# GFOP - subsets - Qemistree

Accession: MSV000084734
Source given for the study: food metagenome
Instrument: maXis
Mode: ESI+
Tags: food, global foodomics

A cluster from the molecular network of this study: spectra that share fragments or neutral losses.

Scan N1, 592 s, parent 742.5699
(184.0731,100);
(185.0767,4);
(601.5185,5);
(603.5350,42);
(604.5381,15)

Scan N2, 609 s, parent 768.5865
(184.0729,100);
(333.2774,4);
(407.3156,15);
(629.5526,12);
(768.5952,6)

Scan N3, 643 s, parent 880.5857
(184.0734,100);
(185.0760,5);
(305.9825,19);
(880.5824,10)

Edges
N2 vs N1: delta m/z 26.0166, +C2H2
N3 vs N1: delta m/z 138.0157, +C10H2O

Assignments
N1: Fragments: 603.5350 C39H71O4+, 601.5185 C39H69O4+, 184.0731 C5H15NO4P+. Likely formula C42H80NO7P ([M+H]+, ion C42H81NO7P+). Class: Glycerophospholipids.
N2: Fragment formulas: 407.3156 C25H43O4+, 333.2774 C22H37O2+. Level 3: PC O-36:4 | C44H82NO7P | [M+H]+. Sum composition; the individual chains are not resolved.
N3: PC 44:11, C52H82NO8P, [M+H]+; phosphatidylcholine by its class-specific fragments. Sum composition; the individual chains are not resolved.
